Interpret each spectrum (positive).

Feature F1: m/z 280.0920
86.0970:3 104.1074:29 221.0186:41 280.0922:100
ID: C8H20NO6P, seen as [M+Na]+; assigned to Glycero-3-phosphocholine, C[N+](C)(C)CCOP(=O)([O-])OCC(O)CO. Likely class: Glycerophospholipids. It comes off at 1.3 min.
Chance of each structure for C8H20NO6P [M+Na]+: Glycero-3-phosphocholine, C[N+](C)(C)CCOP(=O)([O-])OCC(O)CO (0.98); something else (0.02)
Annotated peaks: 280.0922 = C8H20NNaO6P+ precursor; 221.0186 = C5H11NaO6P+ from *CCOP(=O)([O-])OCC(O)CO; 104.1074 = C5H14NO+ choline; 86.0970 = C5H12N+

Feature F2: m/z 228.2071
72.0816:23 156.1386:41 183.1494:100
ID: Ion formula C12H26N3O+; adduct and structure open. It comes off at 1.6 min.
Annotated peaks: 183.1494 = C10H19N2O+; 156.1386 = C9H18NO+; 72.0816 = C4H10N+

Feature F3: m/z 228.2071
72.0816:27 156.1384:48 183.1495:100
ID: Ion formula C12H26N3O+; adduct and structure open. It comes off at 1.7 min.
Annotated peaks: 183.1495 = C10H19N2O+; 156.1384 = C9H18NO+; 72.0816 = C4H10N+

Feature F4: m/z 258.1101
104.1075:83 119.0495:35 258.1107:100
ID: Ion formula C8H21NO6P+; adduct and structure open. Likely class: Glycerophospholipids. It comes off at 2.1 min.
Annotated peaks: 258.1107 = C8H21NO6P+ precursor; 119.0495 = C8H7O+; 104.1075 = C5H14NO+

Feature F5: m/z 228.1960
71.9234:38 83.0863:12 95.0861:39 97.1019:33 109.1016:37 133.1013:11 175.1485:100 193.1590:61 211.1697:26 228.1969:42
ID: Ion formula C13H26NO2+; adduct and structure open. It comes off at 2.2 min.
Annotated peaks: 228.1969 = C13H26NO2+ precursor; 211.1697 = C13H23O2+; 193.1590 = C13H21O+; 175.1485 = C13H19+; 133.1013 = C10H13+; 109.1016 = C8H13+; 97.1019 = C7H13+; 95.0861 = C7H11+; 83.0863 = C6H11+

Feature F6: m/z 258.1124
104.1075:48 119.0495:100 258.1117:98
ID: Ion formula C8H21NO6P+; adduct and structure open. Likely class: Glycerophospholipids. It comes off at 2.5 min.
Annotated peaks: 258.1117 = C8H21NO6P+ precursor; 119.0495 = C8H7O+; 104.1075 = C5H14NO+

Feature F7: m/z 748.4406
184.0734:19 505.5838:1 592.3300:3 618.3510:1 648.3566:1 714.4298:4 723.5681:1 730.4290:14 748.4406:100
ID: Level 4: C41H55F2N7O4 | [M+H]+. It comes off at 7.7 min.
Annotated peaks: 748.4406 = C41H56F2N7O4+ precursor; 730.4290 = C41H54F2N7O3+; 592.3300 = C33H43FN5O4+

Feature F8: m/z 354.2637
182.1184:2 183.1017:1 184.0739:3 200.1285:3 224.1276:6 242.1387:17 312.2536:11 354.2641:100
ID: Ion formula C20H36NO4+; adduct and structure open. It comes off at 9.0 min.
Annotated peaks: 354.2641 = C20H36NO4+ precursor; 312.2536 = C18H34NO3+; 242.1387 = C12H20NO4+; 224.1276 = C12H18NO3+; 200.1285 = C10H18NO3+; 183.1017 = C10H15O3+; 182.1184 = C10H16NO2+

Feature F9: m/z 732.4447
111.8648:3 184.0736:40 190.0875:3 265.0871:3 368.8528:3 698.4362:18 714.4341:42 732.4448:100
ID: Ion C48H59FNO4+; neutral C48H58FNO4, RDBE 20; structure open. It comes off at 9.2 min.
Annotated peaks: 732.4448 = C48H59FNO4+ precursor; 714.4341 = C48H57FNO3+

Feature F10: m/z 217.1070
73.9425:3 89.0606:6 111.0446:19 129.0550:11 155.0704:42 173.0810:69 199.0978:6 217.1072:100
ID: Ion formula C10H17O5+; adduct and structure open. It comes off at 9.3 min.
Annotated peaks: 217.1072 = C10H17O5+ precursor; 173.0810 = C8H13O4+; 155.0704 = C8H11O3+; 129.0550 = C6H9O3+; 111.0446 = C6H7O2+; 89.0606 = C4H9O2+

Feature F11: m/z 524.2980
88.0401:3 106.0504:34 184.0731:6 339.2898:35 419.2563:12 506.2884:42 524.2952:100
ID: Level 3: C24H46NO9P | [M+H]+ | LPS 18:1 or isomer. Belongs to lysophosphatidylserine. It comes off at 10.6 min.
Annotated peaks: 524.2952 = C24H47NO9P+ precursor; 506.2884 = C24H45NO8P+; 419.2563 = C21H40O6P+; 339.2898 = C21H39O3+; 106.0504 = C3H8NO3+; 88.0401 = C3H6NO2+

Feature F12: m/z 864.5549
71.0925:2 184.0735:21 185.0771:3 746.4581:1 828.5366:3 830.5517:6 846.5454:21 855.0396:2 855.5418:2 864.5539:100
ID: Precursor ion composition C51H79NO8P+; no structure assigned. It comes off at 11.6 min.
Annotated peaks: 864.5539 = C51H79NO8P+ precursor; 846.5454 = C51H77NO7P+; 828.5366 = C51H75NO6P+; 746.4581 = C45H65NO6P+

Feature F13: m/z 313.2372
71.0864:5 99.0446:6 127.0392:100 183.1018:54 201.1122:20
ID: Likely formula C18H32O4 ([M+H]+, ion C18H33O4+). Likely class: Fatty Acyls. It comes off at 12.2 min.
Annotated peaks: 201.1122 = C10H17O4+; 183.1018 = C10H15O3+; 127.0392 = C6H7O3+; 99.0446 = C5H7O2+; 71.0864 = C5H11+

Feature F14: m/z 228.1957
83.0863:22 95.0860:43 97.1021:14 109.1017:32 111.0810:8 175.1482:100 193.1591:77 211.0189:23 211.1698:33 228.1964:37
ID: Ion formula C13H26NO2+; adduct and structure open. It comes off at 13.1 min.
Annotated peaks: 228.1964 = C13H26NO2+ precursor; 211.1698 = C13H23O2+; 193.1591 = C13H21O+; 175.1482 = C13H19+; 111.0810 = C7H11O+; 109.1017 = C8H13+; 97.1021 = C7H13+; 95.0860 = C7H11+; 83.0863 = C6H11+

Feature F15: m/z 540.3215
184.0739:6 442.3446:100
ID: Not annotated. It comes off at 13.4 min.

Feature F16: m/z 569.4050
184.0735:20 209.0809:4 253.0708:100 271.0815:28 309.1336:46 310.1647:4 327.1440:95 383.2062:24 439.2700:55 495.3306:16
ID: Not annotated. It comes off at 14.0 min.

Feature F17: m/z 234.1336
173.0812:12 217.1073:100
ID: Lactone G (AA-DEG), O=C1CCCCC(=O)OCCOCCO1 or a close isomer (C10H16O5, [M+NH4]+). It comes off at 14.0 min.
Chance of each structure for C10H16O5 [M+NH4]+: Lactone G (AA-DEG), O=C1CCCCC(=O)OCCOCCO1 (0.46); something else (0.54)
Annotated peaks: 217.1073 = C10H17O5+; 173.0812 = C8H13O4+

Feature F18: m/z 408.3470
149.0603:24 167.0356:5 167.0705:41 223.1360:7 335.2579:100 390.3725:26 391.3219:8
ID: No confident match or formula. It comes off at 14.2 min.

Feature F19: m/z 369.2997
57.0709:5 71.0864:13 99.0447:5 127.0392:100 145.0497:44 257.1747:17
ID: Likely formula C22H40O4 ([M+H]+, ion C22H41O4+). Likely class: Fatty Acyls. It comes off at 14.3 min.
Annotated peaks: 257.1747 = C14H25O4+; 145.0497 = C6H9O4+; 127.0392 = C6H7O3+; 99.0447 = C5H7O2+; 71.0864 = C5H11+; 57.0709 = C4H9+

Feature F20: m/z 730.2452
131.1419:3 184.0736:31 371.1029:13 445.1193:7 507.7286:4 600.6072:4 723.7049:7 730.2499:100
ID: Not annotated. It comes off at 14.7 min.

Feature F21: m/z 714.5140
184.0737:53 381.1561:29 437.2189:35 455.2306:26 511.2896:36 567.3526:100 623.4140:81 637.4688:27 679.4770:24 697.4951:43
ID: Level 4: C39H73NO8P+. It comes off at 15.2 min.

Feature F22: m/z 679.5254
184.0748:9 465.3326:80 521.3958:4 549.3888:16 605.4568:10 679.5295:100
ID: No annotation. It comes off at 15.5 min.

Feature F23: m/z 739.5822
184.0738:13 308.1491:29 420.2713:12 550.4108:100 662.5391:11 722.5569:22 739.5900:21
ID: Ion C41H76N6NaO4+; neutral C41H76N6O4, RDBE 7; structure open. It comes off at 15.5 min.
Annotated peaks: 739.5900 = C41H76N6NaO4+ precursor; 722.5569 = C41H73N5NaO4+; 662.5391 = C41H68N5O2+; 550.4108 = C31H53N5NaO2+; 420.2713 = C20H37N4NaO4+•

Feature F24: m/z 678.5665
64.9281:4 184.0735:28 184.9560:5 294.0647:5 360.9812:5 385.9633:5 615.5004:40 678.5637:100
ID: Not annotated. It comes off at 15.7 min.

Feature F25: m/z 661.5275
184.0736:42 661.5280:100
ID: Lipid: SM 31:1;O2 (C36H73N2O6P, [M+H]+). It comes off at 15.8 min.

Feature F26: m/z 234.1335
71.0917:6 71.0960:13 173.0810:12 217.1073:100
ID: Lactone G (AA-DEG), O=C1CCCCC(=O)OCCOCCO1 or a close isomer (C10H16O5, [M+NH4]+). It comes off at 15.8 min.
Chance of each structure for C10H16O5 [M+NH4]+: Lactone G (AA-DEG), O=C1CCCCC(=O)OCCOCCO1 (0.45); something else (0.55)
Annotated peaks: 217.1073 = C10H17O5+; 173.0810 = C8H13O4+

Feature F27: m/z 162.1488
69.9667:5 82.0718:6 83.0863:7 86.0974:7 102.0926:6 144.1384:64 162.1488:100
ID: Ion formula C8H20NO2+; adduct and structure open. It comes off at 16.4 min.
Annotated peaks: 162.1488 = C8H20NO2+ precursor; 144.1384 = C8H18NO+; 86.0974 = C5H12N+; 83.0863 = C6H11+

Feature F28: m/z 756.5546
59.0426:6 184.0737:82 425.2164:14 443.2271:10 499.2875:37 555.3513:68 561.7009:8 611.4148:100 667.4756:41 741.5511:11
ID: Level 3: PC 34:3 | C42H78NO8P | [M+H]+. It comes off at 16.7 min.

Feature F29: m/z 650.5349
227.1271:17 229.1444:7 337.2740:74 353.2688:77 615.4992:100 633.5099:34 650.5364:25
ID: Tentative composition C39H72NO6+. It comes off at 16.8 min.
Annotated peaks: 650.5364 = C39H72NO6+ precursor; 633.5099 = C39H69O6+; 615.4992 = C39H67O5+; 353.2688 = C21H37O4+; 337.2740 = C21H37O3+; 229.1444 = C12H21O4+; 227.1271 = C12H19O4+

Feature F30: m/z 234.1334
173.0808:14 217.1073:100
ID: Lactone G (AA-DEG), O=C1CCCCC(=O)OCCOCCO1 or a close isomer (C10H16O5, [M+NH4]+). It comes off at 17.5 min.
Chance of each structure for C10H16O5 [M+NH4]+: Lactone G (AA-DEG), O=C1CCCCC(=O)OCCOCCO1 (0.46); something else (0.54)
Annotated peaks: 217.1073 = C10H17O5+; 173.0808 = C8H13O4+

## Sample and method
Mass spectrometer: Q Exactive
Study design: LC-MS/MS data from mouse whole brain lipid extracts and lipid standard mixes were acquired to support FDR-controlled metabolite annotation for imaging mass spectrometry. The runs differ mainly in collision energy and sample type (brain extract vs standard mix).
Material: lipid standard mix
Run type: standard
Project: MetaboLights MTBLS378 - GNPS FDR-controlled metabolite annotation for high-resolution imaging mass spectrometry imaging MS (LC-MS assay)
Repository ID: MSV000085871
